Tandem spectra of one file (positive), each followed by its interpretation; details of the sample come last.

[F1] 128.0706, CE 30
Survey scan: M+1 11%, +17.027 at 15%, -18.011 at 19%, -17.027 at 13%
128.0706 725 precursor
112.1123 815
110.0602 202 C6H8NO+ (loss of H2O)
109.0762 97
100.0760 475 C5H10NO+ (loss of CO)
86.0605 82 C4H8NO+ (loss of C2H2O)
84.0813 674 C5H10N+ (loss of CO2)
84.0449 679 C4H6NO+ (loss of C2H4O)
83.0861 108
82.0657 999 C5H8N+ (loss of CH2O2)
72.0815 97 C4H10N+ (loss of C2O2)
70.0659 95 C4H8N+ (loss of C2H2O2)
58.0660 125 C3H8N+ (loss of C3H2O2)
55.0551 135 C4H7+ (loss of C2H3NO2)
Interpretation: Composition C6H10NO2+; not identified further. (p = 0.97). Eluted at 15.8 min.

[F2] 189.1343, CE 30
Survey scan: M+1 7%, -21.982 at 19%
189.1343 999 precursor
173.1555 27
172.1078 65 C7H14N3O2+ (loss of NH3)
144.1130 106 C6H14N3O+ (loss of CH3NO)
143.1178 45
130.0862 127
116.0707 404 C5H10NO2+ (loss of C2H7N3)
113.1076 24
102.0827 42
100.0761 36
84.0813 87
74.0719 417
72.0815 141 C4H10N+ (loss of C3H7N3O2)
70.0658 176 C4H8N+ (loss of C3H9N3O2)
Interpretation: Level 3: C7H16N4O2 | [M+H]+ | Targinine or isomer | CNC(=N)NCCCC(N)C(=O)O. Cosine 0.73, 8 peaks. Eluted at 15.9 min.

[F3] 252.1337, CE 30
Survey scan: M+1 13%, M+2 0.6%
252.1338 169 precursor
131.0895 52
130.0862 842 C6H12NO2+ (loss of C6H6N2O)
123.0554 90 C6H7N2O+ (loss of C6H11NO2)
85.0847 56
84.0813 999 C5H10N+ (loss of C7H8N2O3)
Interpretation: Best formula C12H17N3O3 as [M+H]+; not identified further. Eluted at 15.8 min.

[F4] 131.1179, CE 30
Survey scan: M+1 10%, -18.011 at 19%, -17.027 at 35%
131.1178 66 precursor
115.0948 29
114.0915 298 C6H12NO+ (loss of NH3)
86.0969 999 C5H12N+ (loss of CH3NO)
84.0813 28
84.0449 149
72.0815 122 C4H10N+ (loss of C2H5NO)
72.0451 40
69.0706 30
Interpretation: Composition C6H15N2O+; not identified further. (p = 1.00). Eluted at 15.8 min.

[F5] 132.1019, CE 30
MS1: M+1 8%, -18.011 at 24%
132.1018 48 precursor
130.0499 21
116.0982 140
115.0949 30
114.0915 255 C6H12NO+ (loss of H2O)
87.1003 58
86.0969 999 C5H12N+ (loss of CH2O2)
84.0449 79 C4H6NO+ (loss of C2H8O)
72.0815 184 C4H10N+ (loss of C2H4O2)
72.0451 31
69.0706 33
Interpretation: C6H14NO2+; most likely C6H13NO2 as [M+H]+. No structure assigned. (p = 0.99). Eluted at 15.8 min.
Ranked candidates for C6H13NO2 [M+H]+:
  Leucine, CC(C)CC(N)C(=O)O (29%)
  Isoleucine, CCC(C)C(N)C(=O)O (10%)
  none of these (61%)

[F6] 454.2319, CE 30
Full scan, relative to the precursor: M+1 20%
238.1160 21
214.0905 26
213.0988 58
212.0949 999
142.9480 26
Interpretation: Level 4: C18H36N3O8P | [M+H]+. Eluted at 15.7 min.

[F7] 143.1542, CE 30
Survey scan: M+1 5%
143.1542 87 precursor
128.1070 118
123.0553 136
121.9662 196
120.0237 133
100.1124 999 C6H14N+ (loss of C2H5N)
98.0968 105 C6H12N+ (loss of C2H7N)
98.0604 91
85.0653 145
84.0813 214 C5H10N+ (loss of C3H9N)
72.0815 690 C4H10N+ (loss of C4H9N)
70.0658 100 C4H8N+ (loss of C4H11N)
58.0660 62 C3H8N+ (loss of C5H11N)
55.0551 66 C4H7+ (loss of C4H12N2)
Interpretation: Composition C8H19N2+; not identified further. (p = 0.98). Eluted at 15.8 min.

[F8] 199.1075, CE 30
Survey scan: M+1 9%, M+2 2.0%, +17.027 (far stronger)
199.1075 999 precursor
197.1281 37
181.0969 54 C9H13N2O2+ (loss of H2O)
171.1126 81 C8H15N2O2+ (loss of CO)
169.0970 78 C8H13N2O2+ (loss of CH2O)
143.0450 102 C5H7N2O3+ (loss of C4H8)
129.1022 73 C6H13N2O+ (loss of C3H2O2)
123.0805 81 C8H11O+ (loss of CH4N2O2)
115.0504 84 C4H7N2O2+ (loss of C5H8O)
109.0762 159 C6H9N2+ (loss of C3H6O3)
84.0813 151 C5H10N+ (loss of C4H5NO3)
74.0971 32 C4H12N+ (loss of C5H3NO3)
72.0815 59 C4H10N+ (loss of C5H5NO3)
70.0659 49 C4H8N+ (loss of C5H7NO3)
Interpretation: Composition C9H15N2O3+; not identified further. (p = 0.98). Eluted at 15.9 min.

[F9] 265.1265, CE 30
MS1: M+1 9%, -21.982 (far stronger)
265.1266 999 precursor
263.1459 38
249.1341 379
248.1502 85
246.1194 21
231.1233 42
221.1394 37
176.1180 17
148.1119 15
138.0660 41 C6H8N3O+ (loss of C4H10NNaO2)
129.1022 323 C6H13N2O+ (loss of C4H5N2NaO2)
110.0715 559 C5H8N3+ (loss of C5H10NNaO3)
84.0813 79 C5H10N+ (loss of C5H8N3NaO3)
72.0814 23 C4H10N+ (loss of C6H8N3NaO3)
Interpretation: Composition C10H18N4NaO3+; not identified further. Another ion of the same compound would help confirm this. (p = 0.97). Eluted at 15.8 min.

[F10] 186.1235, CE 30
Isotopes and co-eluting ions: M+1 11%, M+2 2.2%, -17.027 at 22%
186.1235 618 precursor
170.1003 89
169.0969 999 C8H13N2O2+ (loss of NH3)
143.1178 58 C7H15N2O+ (loss of HNCO)
141.1385 70
141.1021 61 C7H13N2O+ (loss of CH3NO)
130.0862 129 C6H12NO2+ (loss of C2H4N2)
113.1075 136 C6H13N2+ (loss of C2H3NO2)
113.0347 194 C4H5N2O2+ (loss of C4H11N)
98.0968 45 C6H12N+ (loss of C2H4N2O2)
85.0401 57 C3H5N2O+ (loss of C5H11NO)
84.0813 104 C5H10N+ (loss of C3H6N2O2)
72.0815 183 C4H10N+ (loss of C4H6N2O2)
70.0658 53 C4H8N+ (loss of C4H8N2O2)
Interpretation: Composition C8H16N3O2+; not identified further. (p = 0.99). Eluted at 15.8 min.

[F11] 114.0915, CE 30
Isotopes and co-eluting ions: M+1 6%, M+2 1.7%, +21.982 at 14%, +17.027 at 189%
114.0915 999 precursor
112.1122 69
112.0871 140
112.0759 98
98.0968 110
97.0652 92
96.0811 343 C6H10N+ (loss of H2O)
95.0608 280
72.0815 849 C4H10N+ (loss of C2H2O)
72.0451 66 C3H6NO+ (loss of C3H6)
70.0658 564 C4H8N+ (loss of C2H4O)
68.0502 88 C4H6N+ (loss of C2H6O)
58.0660 65 C3H8N+ (loss of C3H4O)
55.0551 117 C4H7+ (loss of C2H5NO)
Interpretation: Composition C6H12NO+; not identified further. (p = 1.00). Eluted at 15.7 min.

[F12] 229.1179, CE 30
229.1180 999 precursor
213.1230 183
211.1186 55
181.0970 68 C9H13N2O2+ (loss of CH4O2)
169.0969 320 C8H13N2O2+ (loss of C2H4O2)
157.0971 171 C7H13N2O2+ (loss of C3H4O2)
141.0002 74
139.0865 379 C7H11N2O+ (loss of C3H6O3)
129.1387 69 C7H17N2+ (loss of C3O4)
123.0804 64 C8H11O+ (loss of C2H6N2O3)
112.1122 65 C7H14N+ (loss of C3H3NO4)
99.0919 100 C5H11N2+ (loss of C5H6O4)
72.0815 289 C4H10N+ (loss of C6H7NO4)
70.0658 52 C4H8N+ (loss of C6H9NO4)
Interpretation: Composition C10H17N2O4+; not identified further. (p = 0.93). Eluted at 15.8 min.

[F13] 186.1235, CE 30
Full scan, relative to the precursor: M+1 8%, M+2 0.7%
186.1235 594 precursor
170.1003 87
169.0970 999 C8H13N2O2+ (loss of NH3)
141.1021 56 C7H13N2O+ (loss of CH3NO)
113.0347 180 C4H5N2O2+ (loss of C4H11N)
85.0402 51 C3H5N2O+ (loss of C5H11NO)
84.0813 35
72.0815 23
Interpretation: Composition C8H16N3O2+; not identified further. (p = 1.00). Eluted at 15.6 min.
Ranked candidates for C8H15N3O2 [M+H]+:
  NCCCCC1NC(=O)CNC1=O (43%)
  none of these (57%)

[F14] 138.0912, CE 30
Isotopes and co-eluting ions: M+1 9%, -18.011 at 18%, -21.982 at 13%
138.0912 999 precursor
136.0756 11
136.0215 20
121.0649 11 C8H9O+ (loss of NH3)
111.0918 24
111.0806 14 C7H11O+ (loss of HCN)
98.0969 12
97.0763 14
97.0651 12 C6H9O+ (loss of C2H3N)
96.0812 9 C6H10N+ (loss of C2H2O)
93.0702 13 C7H9+ (loss of CH3NO)
91.1136 15
91.0547 12 C7H7+ (loss of CH5NO)
84.0813 32 C5H10N+ (loss of C3H2O)
Interpretation: Composition C8H12NO+; not identified further. (p = 0.98). Eluted at 15.9 min.

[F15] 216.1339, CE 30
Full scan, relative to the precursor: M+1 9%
216.1340 624 precursor
200.1109 123
199.1075 999 C9H15N2O3+ (loss of NH3)
198.1237 24
181.0969 67 C9H13N2O2+ (loss of H2O + NH3)
171.1126 74 C8H15N2O2+ (loss of CH3NO)
169.0970 66 C8H13N2O2+ (loss of CH5NO)
158.0268 73
143.0450 85 C5H7N2O3+ (loss of C4H11N)
142.0039 25
141.0003 144
129.1022 51 C6H13N2O+ (loss of C3H5NO2)
115.0504 59 C4H7N2O2+ (loss of C5H11NO)
84.0813 57 C5H10N+ (loss of C4H8N2O3)
Interpretation: Composition C9H18N3O3+; not identified further. (p = 0.99). Eluted at 15.8 min.

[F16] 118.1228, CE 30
118.1228 180 precursor
102.0634 31
101.0600 525
100.1124 64 C6H14N+ (loss of H2O)
100.0760 263
83.0497 104
73.0848 54
72.0815 999 C4H10N+ (loss of C2H6O)
70.0659 28
59.0500 40 C3H7O+ (loss of C3H9N)
56.0504 148 C3H6N+ (loss of C3H10O)
55.0551 211 C4H7+ (loss of C2H9NO)
Interpretation: C6H16NO+; most likely C6H15NO as [M+H]+. No structure assigned. Likely class: Organonitrogen compounds. (p = 0.96). Eluted at 15.6 min.
Ranked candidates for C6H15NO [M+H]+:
  N,N-Diethylethanolamine, CCN(CC)CCO (30%)
  none of these (70%)

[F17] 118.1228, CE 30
118.1227 185 precursor
102.0633 29
101.0600 531
100.1124 71 C6H14N+ (loss of H2O)
100.0760 296
83.0497 108
82.0657 21
73.0848 54
72.0815 999 C4H10N+ (loss of C2H6O)
59.0500 47 C3H7O+ (loss of C3H9N)
56.0503 153 C3H6N+ (loss of C3H10O)
55.0551 224 C4H7+ (loss of C2H9NO)
Interpretation: C6H16NO+; most likely C6H15NO as [M+H]+. No structure assigned. (p = 0.96). Eluted at 15.8 min.
Ranked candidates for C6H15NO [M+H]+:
  N,N-Diethylethanolamine, CCN(CC)CCO (30%)
  none of these (70%)

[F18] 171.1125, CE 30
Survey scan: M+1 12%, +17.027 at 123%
171.1126 999 precursor
169.0969 107
154.0860 47 C8H12NO2+ (loss of NH3)
126.0914 59 C7H12NO+ (loss of CH3NO)
125.1074 141 C7H13N2+ (loss of CH2O2)
125.0961 65
123.0805 66
111.0806 62 C7H11O+ (loss of CH4N2O)
109.0650 222 C7H9O+ (loss of CH6N2O)
100.1123 45 C6H14N+ (loss of C2HNO2)
99.0921 53 C5H11N2+ (loss of C3H4O2)
89.0714 84 C3H9N2O+ (loss of C5H6O)
81.0704 65 C6H9+ (loss of C2H6N2O2)
72.0815 79 C4H10N+ (loss of C4H5NO2)
Interpretation: Composition C8H15N2O2+; not identified further. (p = 0.99). Eluted at 15.7 min.

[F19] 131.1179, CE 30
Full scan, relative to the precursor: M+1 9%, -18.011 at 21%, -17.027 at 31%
131.1179 90 precursor
116.0983 31
115.0949 42
114.0915 391 C6H12NO+ (loss of NH3)
86.0970 999 C5H12N+ (loss of CH3NO)
84.0813 62 C5H10N+ (loss of CH5NO)
84.0450 157
72.0815 169 C4H10N+ (loss of C2H5NO)
72.0451 56 C3H6NO+ (loss of C3H9N)
70.0659 21
69.0707 26 C5H9+ (loss of CH6N2O)
Interpretation: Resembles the [M+H]+ spectrum of C3 1 N-Acyl Cadaverine (C=CC(=O)NCCCCCN, m/z 157.1335); the precursor differs by -C2H2. Likely C6H14N2O, observed as [M+H]+. Most simply C2H2 fewer, position undetermined. The link is tentative. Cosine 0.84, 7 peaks. Eluted at 15.6 min.

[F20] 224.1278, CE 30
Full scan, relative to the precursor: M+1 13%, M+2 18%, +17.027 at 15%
224.1280 999 precursor
209.0918 81
207.1122 44
166.0577 50
165.0545 421 C9H9O3+ (loss of C3H9N)
130.0863 82 C6H12NO2+ (loss of C6H6O)
121.0649 135 C8H9O+ (loss of C4H9NO2)
100.0761 40 C5H10NO+ (loss of C7H8O2)
95.0608 102
93.0703 104 C7H9+ (loss of C5H9NO3)
84.0813 170 C5H10N+ (loss of C7H8O3)
72.0815 54 C4H10N+ (loss of C8H8O3)
60.0816 66 C3H10N+ (loss of C9H8O3)
58.0660 100 C3H8N+ (loss of C9H10O3)
Interpretation: Composition C12H18NO3+; not identified further. (p = 0.99). Eluted at 15.6 min.

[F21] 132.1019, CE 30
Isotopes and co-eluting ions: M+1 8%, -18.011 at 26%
132.1019 47 precursor
116.0982 164
115.0949 37
114.0915 329 C6H12NO+ (loss of H2O)
87.1003 59
86.0969 999 C5H12N+ (loss of CH2O2)
84.0813 27
84.0449 63 C4H6NO+ (loss of C2H8O)
74.0518 21
72.0815 206 C4H10N+ (loss of C2H4O2)
72.0451 44 C3H6NO+ (loss of C3H8O)
70.0659 26
69.0706 27
55.0551 22
Interpretation: C6H14NO2+; most likely C6H13NO2 as [M+H]+. No structure assigned. (p = 0.99). Eluted at 15.6 min.
Ranked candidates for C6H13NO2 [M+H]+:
  Leucine, CC(C)CC(N)C(=O)O (29%)
  Isoleucine, CCC(C)C(N)C(=O)O (10%)
  none of these (61%)

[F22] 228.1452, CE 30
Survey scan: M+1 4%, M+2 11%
228.1452 999 precursor
226.1181 67
211.1186 166 C9H15N4O2+ (loss of NH3)
209.0918 200
169.0969 819 C8H13N2O2+ (loss of CH5N3)
167.0813 105 C8H11N2O2+ (loss of CH7N3)
157.0970 76 C7H13N2O2+ (loss of C2H5N3)
141.1020 77 C7H13N2O+ (loss of C2H5N3O)
139.0864 435 C7H11N2O+ (loss of C2H7N3O)
129.1386 136 C7H17N2+ (loss of C2HN3O2)
123.0804 108
112.1123 92 C7H14N+ (loss of C2H4N4O2)
99.0920 170 C5H11N2+ (loss of C4H7N3O2)
72.0815 118 C4H10N+ (loss of C5H8N4O2)
Interpretation: C9H18N5O2+; most likely C9H17N5O2 as [M+H]+. No structure assigned. (p = 0.94). Eluted at 16.0 min.

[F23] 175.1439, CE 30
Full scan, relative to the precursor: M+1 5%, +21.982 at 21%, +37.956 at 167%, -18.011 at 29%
175.1438 149 precursor
158.1175 397 C8H16NO2+ (loss of NH3)
157.1336 135 C8H17N2O+ (loss of H2O)
157.0971 174
140.1069 142 C8H14NO+ (loss of H2O + NH3)
130.1057 38
129.1023 380 C6H13N2O+ (loss of C2H6O)
112.0759 41 C6H10NO+ (loss of C2H9NO)
100.1125 66 C6H14N+ (loss of C2H5NO2)
100.0760 53 C5H10NO+ (loss of C3H9NO)
86.0969 38
84.0813 152 C5H10N+ (loss of C3H9NO2)
73.0848 38
72.0815 999 C4H10N+ (loss of C4H9NO2)
Interpretation: C8H19N2O2+; most likely C8H18N2O2 as [M+H]+. No structure assigned. (p = 0.95). Eluted at 15.7 min.
Ranked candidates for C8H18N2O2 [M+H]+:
  4-(4-aminobutylamino)butanoic acid, NCCCCNCCCC(=O)O (in silico) (10%)
  CC(O)CC(=O)NCCCCN (in silico) (3%)
  none of these (87%)

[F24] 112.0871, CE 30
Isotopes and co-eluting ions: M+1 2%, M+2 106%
112.0871 498 precursor
110.0602 33
97.0765 29
96.0811 299
96.0641 55
95.0608 999 C5H7N2+ (loss of NH3)
84.0814 33
83.0609 91 C4H7N2+ (loss of CH3N)
72.0815 64 C4H10N+ (loss of CN2)
70.0658 515 C4H8N+ (loss of CH2N2)
68.0502 39
58.0660 51 C3H8N+ (loss of C2H2N2)
56.0503 26
55.0551 34
Interpretation: Composition C5H10N3+; not identified further. (p = 1.00). Eluted at 15.9 min.

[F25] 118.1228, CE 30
118.1227 164 precursor
102.0633 26
101.0600 468
100.1124 57 C6H14N+ (loss of H2O)
100.0760 199
83.0497 98
73.0848 51
72.0815 999 C4H10N+ (loss of C2H6O)
70.0659 21
59.0500 38
56.0503 149 C3H6N+ (loss of C3H10O)
55.0551 207 C4H7+ (loss of C2H9NO)
Interpretation: C6H16NO+; most likely C6H15NO as [M+H]+. No structure assigned. Likely class: Organonitrogen compounds. (p = 0.96). Eluted at 16.0 min.
Ranked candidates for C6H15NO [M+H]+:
  N,N-Diethylethanolamine, CCN(CC)CCO (30%)
  none of these (70%)

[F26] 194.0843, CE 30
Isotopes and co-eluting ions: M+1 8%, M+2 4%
194.0843 999 precursor
167.0702 27
147.0802 18
146.0269 17
141.0213 13
135.0440 35
123.0111 164 C3H7O3S+ (loss of C4H9N)
84.0813 14
73.0848 26
72.0815 507 C4H10N+ (loss of C3H6O3S)
71.0736 19
70.0658 14
59.0500 17
58.0659 12
Interpretation: Ion formula probably C7H16NO3S+. (p = 0.77). Eluted at 15.8 min.

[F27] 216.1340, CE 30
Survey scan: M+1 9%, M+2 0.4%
216.1340 618 precursor
200.1110 98
199.1075 999 C9H15N2O3+ (loss of NH3)
198.1236 28
181.0970 84 C9H13N2O2+ (loss of H2O + NH3)
171.1127 72 C8H15N2O2+ (loss of CH3NO)
169.0970 58 C8H13N2O2+ (loss of CH5NO)
158.0269 93
143.0450 72 C5H7N2O3+ (loss of C4H11N)
141.0004 156
129.1022 41 C6H13N2O+ (loss of C3H5NO2)
115.0504 54 C4H7N2O2+ (loss of C5H11NO)
95.0496 32
84.0813 59 C5H10N+ (loss of C4H8N2O3)
Interpretation: Composition C9H18N3O3+; not identified further. (p = 0.93). Eluted at 15.6 min.

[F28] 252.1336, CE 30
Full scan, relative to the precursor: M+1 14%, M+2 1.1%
252.1336 164 precursor
207.1125 31
194.1286 25
131.0895 61
130.0862 891 C6H12NO2+ (loss of C6H6N2O)
123.0553 91 C6H7N2O+ (loss of C6H11NO2)
110.0714 48 C5H8N3+ (loss of C7H10O3)
85.0847 53
84.0813 999 C5H10N+ (loss of C7H8N2O3)
Interpretation: Best formula C12H17N3O3 as [M+H]+; not identified further. Eluted at 16.0 min.

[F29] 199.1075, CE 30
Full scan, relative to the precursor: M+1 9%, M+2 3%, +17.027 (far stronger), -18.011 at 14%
199.1075 999 precursor
197.1283 59
181.0969 133 C9H13N2O2+ (loss of H2O)
171.1126 118 C8H15N2O2+ (loss of CO)
169.0969 93 C8H13N2O2+ (loss of CH2O)
153.1021 55 C8H13N2O+ (loss of CH2O2)
143.0450 92 C5H7N2O3+ (loss of C4H8)
129.1022 83 C6H13N2O+ (loss of C3H2O2)
123.0805 109 C8H11O+ (loss of CH4N2O2)
115.0504 129 C4H7N2O2+ (loss of C5H8O)
85.0402 45 C3H5N2O+ (loss of C6H10O2)
84.0813 198 C5H10N+ (loss of C4H5NO3)
72.0815 78 C4H10N+ (loss of C5H5NO3)
70.0659 70 C4H8N+ (loss of C5H7NO3)
Interpretation: Composition C9H15N2O3+; not identified further. (p = 0.99). Eluted at 15.7 min.

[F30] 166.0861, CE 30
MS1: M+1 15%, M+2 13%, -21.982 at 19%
166.0861 135 precursor
149.0598 40 C9H9O2+ (loss of NH3)
147.0802 25
139.0862 32
137.0959 27
131.0491 43 C9H7O+ (loss of H2O + NH3)
125.0347 22
123.0805 23
123.0553 111
123.0439 27
121.0842 86
120.0808 999 C8H10N+ (loss of CH2O2)
119.0855 33
107.0858 23
Interpretation: Tentative: Phenylalanine (C9H11NO2, [M+H]+), NC(Cc1ccccc1)C(=O)O, or a close isomer. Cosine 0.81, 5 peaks. Eluted at 16.0 min.

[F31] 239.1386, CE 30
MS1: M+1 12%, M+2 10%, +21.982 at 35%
239.1386 760 precursor
221.1281 202 C12H17N2O2+ (loss of H2O)
212.1279 160 C11H18NO3+ (loss of HCN)
194.1368 134
193.1333 999 C11H17N2O+ (loss of CH2O2)
181.0968 80 C9H13N2O2+ (loss of C3H6O)
176.1069 90 C11H14NO+ (loss of CH5NO2)
169.0969 512 C8H13N2O2+ (loss of C4H6O)
116.0708 76 C5H10NO2+ (loss of C7H9NO)
84.0813 244 C5H10N+ (loss of C7H9NO3)
72.0815 389 C4H10N+ (loss of C8H9NO3)
70.0658 116 C4H8N+ (loss of C8H11NO3)
69.0454 57 C3H5N2+ (loss of C9H14O3)
56.0503 96 C3H6N+ (loss of C9H13NO3)
Interpretation: Composition C12H19N2O3+; not identified further. (p = 0.99). Eluted at 15.7 min.

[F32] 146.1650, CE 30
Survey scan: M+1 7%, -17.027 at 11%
146.1650 310 precursor
129.1386 232 C7H17N2+ (loss of NH3)
112.1123 229
100.1124 80
100.0218 22
84.0813 46
75.0923 117 C3H11N2+ (loss of C4H9N)
73.0848 44
72.0815 999 C4H10N+ (loss of C3H10N2)
58.0660 54 C3H8N+ (loss of C4H12N2)
Interpretation: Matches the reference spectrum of spermidine. Formula C7H19N3, ion [M+H]+, structure NCCCCNCCCN. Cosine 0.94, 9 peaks. Eluted at 15.8 min.

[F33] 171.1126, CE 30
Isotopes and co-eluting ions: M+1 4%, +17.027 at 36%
171.1126 999 precursor
169.0969 66
154.0861 61 C8H12NO2+ (loss of NH3)
126.0913 59 C7H12NO+ (loss of CH3NO)
125.1074 150 C7H13N2+ (loss of CH2O2)
125.0962 64
123.0804 69
111.0806 56 C7H11O+ (loss of CH4N2O)
111.0443 45 C6H7O2+ (loss of C2H8N2)
109.0650 197 C7H9O+ (loss of CH6N2O)
100.1124 42 C6H14N+ (loss of C2HNO2)
89.0714 77 C3H9N2O+ (loss of C5H6O)
81.0705 56 C6H9+ (loss of C2H6N2O2)
72.0815 89 C4H10N+ (loss of C4H5NO2)
Interpretation: Composition C8H15N2O2+; not identified further. (p = 0.99). Eluted at 15.9 min.

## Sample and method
Organism or sample type: Mus musculus gut microbiota
MS platform: Thermo Q Exactive Orbitrap
Dose: 4 g/L
Time: 24 h
Method: HILIC positive mode
Material: culture medium of fecal microbiota
Treatment: 13C-cellulose
Sample: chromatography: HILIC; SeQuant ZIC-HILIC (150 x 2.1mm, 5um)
Study: Analysis of metabolites in gut microbioal culture media and microbial cells
